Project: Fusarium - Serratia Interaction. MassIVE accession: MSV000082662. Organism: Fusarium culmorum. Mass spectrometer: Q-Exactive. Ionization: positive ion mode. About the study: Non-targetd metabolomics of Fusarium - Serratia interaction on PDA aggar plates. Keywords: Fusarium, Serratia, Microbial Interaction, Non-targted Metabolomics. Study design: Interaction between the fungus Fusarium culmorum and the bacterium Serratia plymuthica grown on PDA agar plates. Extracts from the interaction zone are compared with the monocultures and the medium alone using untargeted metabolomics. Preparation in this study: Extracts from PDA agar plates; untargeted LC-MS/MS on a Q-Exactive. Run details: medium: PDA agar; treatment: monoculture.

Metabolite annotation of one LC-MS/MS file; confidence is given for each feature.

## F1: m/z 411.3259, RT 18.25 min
strong (>30%): 285.1850 [C19H25O2+] 411.3261 [precursor]
medium (5-30%): 259.1693 [C17H23O2+] 157.1014 [C12H13+] 299.1999 [C20H27O2+] 143.0854 [C11H11+] 171.1170 [C13H15+] 269.2257 [C20H29+] 313.2165 [C21H29O2+ loss of C7H14] 393.3139
Interpretation: The ion is C28H43O2+. Confidence 0.99.

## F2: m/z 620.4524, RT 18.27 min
strong (>30%): 423.3622 [C30H47O+] 297.2211 [C21H29O+] 405.3518 309.2573 [C23H33+]
medium (5-30%): 269.2261 [C20H29+] 271.2056 [C19H27O+] 183.1169 [C14H15+] 159.1170 [C12H15+] 157.1013 [C12H13+] 279.2104 [C21H27+]
Interpretation: Ion C36H62NO7+, likely [M+NH4]+ of C36H58O7; structure open. Confidence 0.97.

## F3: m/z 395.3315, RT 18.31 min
strong (>30%): 83.0857 [C6H11+] 395.3313 [precursor] 251.1795 [C19H23+] 377.3202 [C28H41+ loss of H2O] 211.1483 [C16H19+] 253.1954 [C19H25+] 125.1325 [C9H17+]
medium (5-30%): 199.1481 [C15H19+] 293.2271 [C22H29+] 311.2374 [C22H31O+ loss of C6H12]
Interpretation: The ion is C28H43O+. Confidence 1.00.
Chance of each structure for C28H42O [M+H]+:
- CC(C)C(C)C=CC(C)C1CC=C2C3=C(CCC21C)C1(C)CCC(O)CC1=CC3: 10%
- none of these: 90%

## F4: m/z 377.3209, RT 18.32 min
strong (>30%): 377.3211 [precursor] 157.1014 [C12H13+]
medium (5-30%): 83.0858 [C6H11+] 159.1169 [C12H15+] 251.1798 [C19H23+] 81.0701 [C6H9+] 183.1172 [C14H15+] 253.1951 [C19H25+] 293.2266 [C22H29+ loss of C6H12] 252.1872 [C19H24+•]
Interpretation: The ion is C28H41+. Class: Steroids and steroid derivatives. Confidence 0.94.
Chance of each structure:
- CC(C)C(C)C=CC(C)C1CCC2C3=CC=C4C=CCCC4(C)C3=CCC21C as [M+H]+: 10%
- 1alpha-hydroxyvitamin D2, C=C1C(=CC=C2CCCC3(C)C2CCC3C(C)C=CC(C)C(C)C)CC(O)CC1O as [M+H-2H2O]+: 3%
- none of these: 87%

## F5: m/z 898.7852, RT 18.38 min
strong (>30%): 601.5196 [C39H69O4+] 599.5032 [C39H67O4+] 95.0856 [C7H11+] 81.0701 [C6H9+]
medium (5-30%): 109.1013 [C8H13+] 121.1014 [C9H13+] 83.0858 [C6H11+] 93.0701 [C7H9+] 107.0857 [C8H11+] 79.0546 [C6H7+]
Interpretation: [M+NH4]+ of TG 54:5, C57H100O6 (rule-based lipid annotation).
